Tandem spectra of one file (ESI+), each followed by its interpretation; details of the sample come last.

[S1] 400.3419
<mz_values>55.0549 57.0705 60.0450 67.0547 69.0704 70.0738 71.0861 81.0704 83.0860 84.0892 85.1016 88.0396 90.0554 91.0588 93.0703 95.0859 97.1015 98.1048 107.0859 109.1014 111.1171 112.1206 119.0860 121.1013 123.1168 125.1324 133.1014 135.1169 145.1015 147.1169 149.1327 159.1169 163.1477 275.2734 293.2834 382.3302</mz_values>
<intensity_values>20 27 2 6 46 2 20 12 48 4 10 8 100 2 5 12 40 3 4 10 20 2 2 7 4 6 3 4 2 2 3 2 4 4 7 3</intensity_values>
<annotation>"C4H7+" "C4H9+" "" "C5H7+" "C5H9+" "" "C5H11+" "C6H9+" "C6H11+" "" "C6H13+" "C3H6NO2+" "C3H8NO2+" "" "C7H9+" "C7H11+" "C7H13+" "" "C8H11+" "C8H13+" "C8H15+" "" "" "" "" "C9H17+" "" "" "" "" "" "" "" "" "C20H37O+ (loss of C3H9NO3)" ""</annotation>
Identity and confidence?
Composition C23H46NO4+; not identified further. Class: Carboxylic acids and derivatives. Eluted at 9.8 min.

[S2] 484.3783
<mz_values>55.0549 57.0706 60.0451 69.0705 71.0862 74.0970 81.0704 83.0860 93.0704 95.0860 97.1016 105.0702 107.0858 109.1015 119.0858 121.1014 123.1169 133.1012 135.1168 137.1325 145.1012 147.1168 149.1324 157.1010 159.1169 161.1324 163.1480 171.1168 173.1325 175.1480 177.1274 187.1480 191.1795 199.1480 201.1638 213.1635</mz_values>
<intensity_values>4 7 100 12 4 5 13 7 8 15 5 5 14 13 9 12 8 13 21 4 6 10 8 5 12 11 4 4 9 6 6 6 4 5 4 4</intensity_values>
<annotation>"C4H7+" "C4H9+" "C2H6NO+" "C5H9+" "C5H11+" "C4H12N+" "C6H9+" "C6H11+" "C7H9+" "C7H11+" "C7H13+" "C8H9+" "C8H11+" "C8H13+" "C9H11+" "" "" "" "" "C10H17+" "" "" "" "" "" "" "C12H19+" "" "" "C13H19+" "C12H17O+" "C14H19+" "" "C15H19+" "" ""</annotation>
What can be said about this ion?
Composition C31H50NO3+; not identified further. Class: Prenol lipids. Eluted at 9.9 min.

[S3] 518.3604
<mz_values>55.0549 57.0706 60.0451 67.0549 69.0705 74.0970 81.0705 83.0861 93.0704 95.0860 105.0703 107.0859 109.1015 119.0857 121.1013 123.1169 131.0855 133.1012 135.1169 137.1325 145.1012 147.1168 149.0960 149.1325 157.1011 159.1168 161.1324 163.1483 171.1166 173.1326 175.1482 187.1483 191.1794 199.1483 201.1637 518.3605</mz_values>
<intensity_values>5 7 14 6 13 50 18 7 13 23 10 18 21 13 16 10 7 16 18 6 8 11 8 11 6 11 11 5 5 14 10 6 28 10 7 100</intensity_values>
<annotation>"C4H7+" "C4H9+" "C2H6NO+" "C5H7+" "C5H9+" "C4H12N+" "C6H9+" "C6H11+" "C7H9+" "C7H11+" "C8H9+" "C8H11+" "C8H13+" "C9H11+" "" "" "" "" "" "C10H17+" "" "" "C10H13O+" "" "" "" "" "C12H19+" "" "" "C13H19+" "C14H19+" "C14H23+" "C15H19+" "C15H21+" "C32H49NNaO3+ precursor"</annotation>
Identity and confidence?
Composition C32H49NNaO3+; not identified further. Another ion of the same compound would help confirm this. Eluted at 9.9 min.

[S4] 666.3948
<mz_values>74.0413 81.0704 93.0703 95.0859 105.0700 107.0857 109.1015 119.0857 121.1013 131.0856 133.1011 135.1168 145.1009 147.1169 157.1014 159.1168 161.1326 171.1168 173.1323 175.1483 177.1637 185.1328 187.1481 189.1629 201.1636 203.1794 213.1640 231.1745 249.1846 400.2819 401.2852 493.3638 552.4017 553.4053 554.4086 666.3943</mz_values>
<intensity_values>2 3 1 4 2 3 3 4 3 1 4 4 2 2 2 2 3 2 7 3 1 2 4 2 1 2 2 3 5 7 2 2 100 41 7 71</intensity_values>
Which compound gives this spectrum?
No annotation. Eluted at 9.9 min.

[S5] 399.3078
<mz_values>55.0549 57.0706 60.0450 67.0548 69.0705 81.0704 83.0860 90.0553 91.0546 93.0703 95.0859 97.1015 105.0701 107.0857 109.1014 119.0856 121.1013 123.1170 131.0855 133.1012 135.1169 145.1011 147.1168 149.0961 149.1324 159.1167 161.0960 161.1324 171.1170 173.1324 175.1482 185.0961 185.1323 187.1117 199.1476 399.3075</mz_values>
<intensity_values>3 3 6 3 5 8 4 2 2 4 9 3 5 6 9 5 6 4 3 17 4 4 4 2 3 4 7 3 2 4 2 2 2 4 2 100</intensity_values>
<annotation>"C4H7+" "C4H9+" "" "C5H7+" "C5H9+" "C6H9+" "C6H11+" "" "C7H7+" "C7H9+" "C7H11+" "C7H13+" "C8H9+" "C8H11+" "C8H13+" "C9H11+" "" "" "" "" "" "" "" "C10H13O+" "" "" "" "" "" "" "C13H19+" "" "" "" "" "C21H44NaO5+ precursor"</annotation>
Which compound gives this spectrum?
Likely formula C21H44O5 ([M+Na]+, ion C21H44NaO5+). Class: Organooxygen compounds. Another ion of the same compound would help confirm this. Eluted at 9.9 min.

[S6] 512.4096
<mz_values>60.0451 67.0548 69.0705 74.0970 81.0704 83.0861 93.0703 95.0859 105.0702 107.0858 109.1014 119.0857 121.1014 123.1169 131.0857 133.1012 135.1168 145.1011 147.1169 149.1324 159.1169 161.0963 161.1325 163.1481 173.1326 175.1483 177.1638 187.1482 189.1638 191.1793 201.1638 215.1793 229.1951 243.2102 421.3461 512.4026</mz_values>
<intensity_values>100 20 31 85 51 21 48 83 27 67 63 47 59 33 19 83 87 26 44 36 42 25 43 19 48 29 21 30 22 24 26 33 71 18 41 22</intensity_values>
<annotation>"C2H6NO+" "C5H7+" "C5H9+" "C4H12N+" "C6H9+" "C6H11+" "C7H9+" "C7H11+" "C8H9+" "C8H11+" "C8H13+" "C9H11+" "" "" "" "" "" "" "" "" "" "C11H13O+" "" "C12H19+" "" "C13H19+" "C13H21+" "C14H19+" "C14H21+" "C14H23+" "C15H21+" "C16H23+" "C17H25+" "C18H27+" "C30H45O+ (loss of C3H9NO2)" ""</annotation>
Best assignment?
Composition C33H54NO3+; not identified further. Class: Prenol lipids. Eluted at 9.9 min.

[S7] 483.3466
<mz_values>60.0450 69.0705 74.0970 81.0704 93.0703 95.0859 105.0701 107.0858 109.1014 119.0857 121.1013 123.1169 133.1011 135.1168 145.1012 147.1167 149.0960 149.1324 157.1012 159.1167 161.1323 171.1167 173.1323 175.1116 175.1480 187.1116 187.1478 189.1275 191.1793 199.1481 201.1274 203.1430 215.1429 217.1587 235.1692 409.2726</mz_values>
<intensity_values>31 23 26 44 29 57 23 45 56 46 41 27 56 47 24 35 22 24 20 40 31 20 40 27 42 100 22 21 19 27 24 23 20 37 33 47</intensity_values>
<annotation>"" "C5H9+" "" "C6H9+" "C7H9+" "C7H11+" "C8H9+" "C8H11+" "C8H13+" "C9H11+" "" "" "" "" "" "" "C10H13O+" "" "" "" "" "" "" "C12H15O+" "C13H19+" "C13H15O+" "C14H19+" "C13H17O+" "C14H23+" "C15H19+" "C14H17O+" "C14H19O+" "C15H19O+" "C15H21O+" "C15H23O2+" ""</annotation>
Annotation?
Composition C31H47O4+; not identified further. Class: Prenol lipids. Eluted at 9.9 min.

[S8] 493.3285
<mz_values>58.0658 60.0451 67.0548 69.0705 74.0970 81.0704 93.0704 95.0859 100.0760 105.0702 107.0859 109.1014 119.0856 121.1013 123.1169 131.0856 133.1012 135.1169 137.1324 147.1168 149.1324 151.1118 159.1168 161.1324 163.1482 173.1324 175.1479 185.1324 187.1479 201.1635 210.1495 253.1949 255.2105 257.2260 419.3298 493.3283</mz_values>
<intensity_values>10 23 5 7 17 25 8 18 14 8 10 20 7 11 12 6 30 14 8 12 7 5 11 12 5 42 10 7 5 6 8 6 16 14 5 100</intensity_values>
<annotation>"" "" "C5H7+" "C5H9+" "" "C6H9+" "C7H9+" "C7H11+" "" "C8H9+" "C8H11+" "C8H13+" "C9H11+" "" "" "" "" "" "C10H17+" "" "" "C10H15O+" "" "" "C12H19+" "" "C13H19+" "" "C14H19+" "C15H21+" "" "C19H25+" "C19H27+" "C19H29+" "C28H44NaO+ (loss of C2H2O3)" "C30H46NaO4+ precursor"</annotation>
Identity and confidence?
Likely formula C30H46O4 ([M+Na]+, ion C30H46NaO4+). Eluted at 9.9 min.

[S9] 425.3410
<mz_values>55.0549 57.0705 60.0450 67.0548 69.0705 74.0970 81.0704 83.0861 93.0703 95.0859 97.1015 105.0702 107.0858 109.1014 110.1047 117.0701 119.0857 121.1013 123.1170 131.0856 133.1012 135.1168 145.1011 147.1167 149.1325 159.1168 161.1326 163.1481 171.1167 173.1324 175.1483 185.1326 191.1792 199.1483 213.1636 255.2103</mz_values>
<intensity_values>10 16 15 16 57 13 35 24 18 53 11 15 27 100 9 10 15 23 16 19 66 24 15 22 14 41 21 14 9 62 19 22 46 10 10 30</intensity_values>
<annotation>"C4H7+" "C4H9+" "" "C5H7+" "C5H9+" "" "C6H9+" "C6H11+" "C7H9+" "C7H11+" "C7H13+" "C8H9+" "C8H11+" "C8H13+" "" "C9H9+" "C9H11+" "" "" "" "" "" "" "" "" "" "" "C12H19+" "" "" "C13H19+" "" "C14H23+" "C15H19+" "C16H21+" "C19H27+ (loss of C10H18O2)"</annotation>
Identity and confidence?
Composition C29H45O2+; not identified further. Eluted at 9.9 min.

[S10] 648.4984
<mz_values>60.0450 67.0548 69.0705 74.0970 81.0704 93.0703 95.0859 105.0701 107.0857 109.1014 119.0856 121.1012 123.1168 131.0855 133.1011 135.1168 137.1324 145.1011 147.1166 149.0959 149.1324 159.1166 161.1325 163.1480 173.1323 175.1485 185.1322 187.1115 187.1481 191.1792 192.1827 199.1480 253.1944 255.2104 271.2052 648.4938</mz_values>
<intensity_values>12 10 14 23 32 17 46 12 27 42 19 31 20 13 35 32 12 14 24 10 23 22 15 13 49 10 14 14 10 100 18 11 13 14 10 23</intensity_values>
<annotation>"" "C5H7+" "C5H9+" "" "C6H9+" "C7H9+" "C7H11+" "C8H9+" "C8H11+" "C8H13+" "C9H11+" "" "" "" "" "" "C10H17+" "" "" "C10H13O+" "" "" "" "C12H19+" "" "C13H19+" "" "C13H15O+" "C14H19+" "C14H23+" "" "C15H19+" "C19H25+" "C19H27+" "C19H27O+" "C42H66NO4+ precursor"</annotation>
Which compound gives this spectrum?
Composition C42H66NO4+; not identified further. Eluted at 10.0 min.

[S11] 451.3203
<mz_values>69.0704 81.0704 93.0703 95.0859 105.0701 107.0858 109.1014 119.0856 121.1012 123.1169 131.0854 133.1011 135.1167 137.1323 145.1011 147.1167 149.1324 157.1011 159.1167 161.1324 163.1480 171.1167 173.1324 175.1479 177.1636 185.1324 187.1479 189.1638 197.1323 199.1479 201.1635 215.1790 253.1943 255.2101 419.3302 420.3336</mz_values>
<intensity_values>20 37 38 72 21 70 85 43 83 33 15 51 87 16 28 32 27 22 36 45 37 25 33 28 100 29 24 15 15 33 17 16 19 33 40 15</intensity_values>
<annotation>"" "C6H9+" "C7H9+" "C7H11+" "C8H9+" "C8H11+" "C8H13+" "C9H11+" "" "" "" "" "" "C10H17+" "" "" "" "" "" "" "C12H19+" "" "" "C13H19+" "C13H21+" "" "C14H19+" "C14H21+" "C15H17+" "C15H19+" "C15H21+" "C16H23+" "" "" "" ""</annotation>
What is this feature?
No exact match. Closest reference: Betulonic acid, C=C(C)C1CCC2(C(=O)O)CCC3(C)C(CCC4C5(C)CCC(=O)C(C)(C)C5CCC43C)C12 ([M+H]+ 455.3520), shifted by -4.0313 (-H4). (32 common, 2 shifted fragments) Ion C30H43O3+, neutral C30H42O3. Probably four fewer hydrogens (two more double bonds or rings); the site is not known. Treat the relationship as a lead only. Eluted at 10.0 min.

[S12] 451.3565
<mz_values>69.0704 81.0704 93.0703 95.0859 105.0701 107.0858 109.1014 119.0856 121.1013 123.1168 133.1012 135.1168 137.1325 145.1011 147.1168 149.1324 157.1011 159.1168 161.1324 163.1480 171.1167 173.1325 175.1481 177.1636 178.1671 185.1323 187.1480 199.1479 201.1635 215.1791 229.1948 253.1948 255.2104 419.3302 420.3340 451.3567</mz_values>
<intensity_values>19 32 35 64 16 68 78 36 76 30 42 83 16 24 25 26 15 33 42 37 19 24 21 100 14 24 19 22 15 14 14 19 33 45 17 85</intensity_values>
<annotation>"C5H9+" "C6H9+" "C7H9+" "C7H11+" "C8H9+" "C8H11+" "C8H13+" "C9H11+" "" "" "" "" "C10H17+" "" "" "" "" "" "" "C12H19+" "" "" "C13H19+" "C13H21+" "" "" "C14H19+" "C15H19+" "C15H21+" "C16H23+" "C17H25+" "C19H25+ (loss of C12H22O2)" "C19H27+ (loss of C12H20O2)" "C30H43O+ (loss of CH4O)" "" "C31H47O2+ precursor"</annotation>
Identity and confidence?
Composition C31H47O2+; not identified further. Class: Prenol lipids. Eluted at 10.0 min.

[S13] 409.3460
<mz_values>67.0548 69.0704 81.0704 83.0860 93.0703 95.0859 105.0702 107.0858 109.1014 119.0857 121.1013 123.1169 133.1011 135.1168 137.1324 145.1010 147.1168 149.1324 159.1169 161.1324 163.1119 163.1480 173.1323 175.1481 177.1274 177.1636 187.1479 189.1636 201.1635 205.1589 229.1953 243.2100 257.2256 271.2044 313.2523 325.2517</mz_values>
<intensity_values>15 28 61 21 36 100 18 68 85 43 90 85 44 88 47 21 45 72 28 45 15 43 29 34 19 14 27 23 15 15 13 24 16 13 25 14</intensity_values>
<annotation>"C5H7+" "C5H9+" "C6H9+" "C6H11+" "C7H9+" "C7H11+" "C8H9+" "C8H11+" "C8H13+" "C9H11+" "" "" "" "" "C10H17+" "" "" "" "" "" "C11H15O+" "C12H19+" "" "C13H19+" "C12H17O+" "C13H21+" "C14H19+" "C14H21+" "C15H21+" "C14H21O+" "C17H25+ (loss of C12H20O)" "C18H27+ (loss of C11H18O)" "" "" "C22H33O+ (loss of C7H12)" ""</annotation>
Which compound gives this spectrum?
Composition C29H45O+; not identified further. Eluted at 10.0 min.

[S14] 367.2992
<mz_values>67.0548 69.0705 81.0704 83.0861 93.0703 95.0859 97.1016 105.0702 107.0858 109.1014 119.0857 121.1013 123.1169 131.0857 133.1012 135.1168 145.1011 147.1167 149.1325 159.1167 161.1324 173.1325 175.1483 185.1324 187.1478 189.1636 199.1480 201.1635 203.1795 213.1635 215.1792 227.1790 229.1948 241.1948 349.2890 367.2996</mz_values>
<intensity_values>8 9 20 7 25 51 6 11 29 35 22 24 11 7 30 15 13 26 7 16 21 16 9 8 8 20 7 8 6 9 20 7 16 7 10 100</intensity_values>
<annotation>"C5H7+" "C5H9+" "C6H9+" "C6H11+" "C7H9+" "C7H11+" "C7H13+" "C8H9+" "C8H11+" "C8H13+" "C9H11+" "" "" "" "" "" "" "" "" "" "" "" "C13H19+ (loss of C13H20O)" "" "C14H19+ (loss of C12H20O)" "C14H21+ (loss of C12H18O)" "C15H19+ (loss of C11H20O)" "C15H21+ (loss of C11H18O)" "C15H23+ (loss of C11H16O)" "C16H21+ (loss of C10H18O)" "C16H23+ (loss of C10H16O)" "C17H23+ (loss of C9H16O)" "C17H25+ (loss of C9H14O)" "C18H25+ (loss of C8H14O)" "C26H37+ (loss of H2O)" "C26H39O+ precursor"</annotation>
What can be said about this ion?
Composition C26H39O+; not identified further. Eluted at 10.0 min.

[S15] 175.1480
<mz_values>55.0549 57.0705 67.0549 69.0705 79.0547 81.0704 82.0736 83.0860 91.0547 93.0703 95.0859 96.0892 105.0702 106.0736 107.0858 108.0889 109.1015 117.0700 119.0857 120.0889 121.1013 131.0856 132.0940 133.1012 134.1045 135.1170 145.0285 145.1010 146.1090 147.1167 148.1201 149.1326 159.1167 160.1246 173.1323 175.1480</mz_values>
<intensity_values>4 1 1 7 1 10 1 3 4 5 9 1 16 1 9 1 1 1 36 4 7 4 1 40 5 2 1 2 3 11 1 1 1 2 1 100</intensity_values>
<annotation>"C4H7+ (loss of C9H12)" "" "" "C5H9+ (loss of C8H10)" "" "C6H9+ (loss of C7H10)" "" "C6H11+ (loss of C7H8)" "C7H7+ (loss of C6H12)" "C7H9+ (loss of C6H10)" "C7H11+ (loss of C6H8)" "" "C8H9+ (loss of C5H10)" "" "C8H11+ (loss of C5H8)" "" "" "" "C9H11+ (loss of C4H8)" "" "" "" "" "" "" "" "" "" "" "" "" "" "" "" "" "C13H19+ precursor"</annotation>
Annotation?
Composition C13H19+; not identified further. Eluted at 10.0 min.
Possible structures for C13H20O [M+H-H2O]+ (probability): 2,5,5-trimethyl-1,3,6,7-tetrahydronaphthalen-2-ol, CC1(O)CC=C2C(=CCCC2(C)C)C1: 12%; CC1=CC2=CC(O)CC(C)(C)C2CC1 (in silico): 3%; other: 85%

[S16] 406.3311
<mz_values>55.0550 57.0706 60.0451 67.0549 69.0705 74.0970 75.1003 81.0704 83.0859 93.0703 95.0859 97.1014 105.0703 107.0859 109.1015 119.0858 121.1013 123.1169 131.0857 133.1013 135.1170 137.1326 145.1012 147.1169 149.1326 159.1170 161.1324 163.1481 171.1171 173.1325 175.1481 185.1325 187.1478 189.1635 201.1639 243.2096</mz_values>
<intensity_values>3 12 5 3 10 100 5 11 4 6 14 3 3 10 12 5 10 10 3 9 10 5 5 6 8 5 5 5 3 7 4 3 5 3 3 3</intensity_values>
<annotation>"" "C4H9+" "" "" "C5H9+" "" "" "C6H9+" "C6H11+" "C7H9+" "C7H11+" "" "" "C8H11+" "C8H13+" "C9H11+" "" "" "" "" "" "C10H17+" "" "" "" "" "" "C12H19+" "" "" "C13H19+" "" "C14H19+" "" "" ""</annotation>
What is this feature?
Composition C25H44NO3+; not identified further. Eluted at 10.0 min.

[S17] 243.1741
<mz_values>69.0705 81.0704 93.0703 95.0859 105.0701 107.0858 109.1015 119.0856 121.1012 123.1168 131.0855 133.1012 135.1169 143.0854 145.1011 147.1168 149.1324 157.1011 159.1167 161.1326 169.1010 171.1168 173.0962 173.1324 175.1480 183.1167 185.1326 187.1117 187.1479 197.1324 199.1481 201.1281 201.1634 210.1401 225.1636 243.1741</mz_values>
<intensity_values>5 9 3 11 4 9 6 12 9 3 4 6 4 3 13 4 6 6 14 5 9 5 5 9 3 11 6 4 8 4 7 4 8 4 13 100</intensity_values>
<annotation>"C5H9+ (loss of C12H14O)" "C6H9+ (loss of C11H14O)" "C7H9+ (loss of C10H14O)" "C7H11+ (loss of C10H12O)" "C8H9+ (loss of C9H14O)" "C8H11+ (loss of C9H12O)" "C8H13+ (loss of C9H10O)" "C9H11+ (loss of C8H12O)" "" "" "" "" "" "C11H11+ (loss of C6H12O)" "" "" "" "" "" "" "C13H13+ (loss of C4H10O)" "" "C12H13O+ (loss of C5H10)" "" "C13H19+ (loss of C4H4O)" "C14H15+ (loss of C3H8O)" "" "C13H15O+ (loss of C4H8)" "C14H19+ (loss of C3H4O)" "C15H17+ (loss of C2H6O)" "C15H19+ (loss of C2H4O)" "C14H17O+ (loss of C3H6)" "C15H21+ (loss of C2H2O)" "C16H18+•" "C17H21+ (loss of H2O)" "C17H23O+ precursor"</annotation>
What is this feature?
Composition C17H23O+; not identified further. Eluted at 10.0 min.

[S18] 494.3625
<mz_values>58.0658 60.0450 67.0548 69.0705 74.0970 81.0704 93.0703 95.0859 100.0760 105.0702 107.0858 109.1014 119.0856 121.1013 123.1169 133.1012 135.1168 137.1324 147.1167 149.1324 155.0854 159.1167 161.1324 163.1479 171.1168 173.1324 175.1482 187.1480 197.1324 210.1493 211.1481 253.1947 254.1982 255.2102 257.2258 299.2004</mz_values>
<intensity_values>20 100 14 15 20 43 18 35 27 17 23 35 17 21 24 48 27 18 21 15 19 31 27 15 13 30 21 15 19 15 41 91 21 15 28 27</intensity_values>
<annotation>"C3H8N+" "C2H6NO+" "C5H7+" "C5H9+" "C4H12N+" "C6H9+" "C7H9+" "C7H11+" "C5H10NO+" "C8H9+" "C8H11+" "C8H13+" "C9H11+" "" "" "" "" "C10H17+" "" "" "C12H11+" "" "" "C12H19+" "" "" "C13H19+" "C14H19+" "C15H17+" "C12H20NO2+" "C16H19+" "C19H25+" "" "C19H27+" "C19H29+" "C20H27O2+ (loss of C12H21NO)"</annotation>
Best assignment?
Composition C32H48NO3+; not identified further. Another ion of the same compound would help confirm this. Eluted at 10.0 min.

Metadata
Source given for the study: environmental samples
Mass spectrometer: Q Exactive HF
Preparation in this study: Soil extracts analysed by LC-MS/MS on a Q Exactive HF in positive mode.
Sample metadata: method: positive mode LC-MS/MS, Q Exactive HF; setting: forest; material: forest soil
Title: Tuebingen Forest Soil Meta-Metabolome
MassIVE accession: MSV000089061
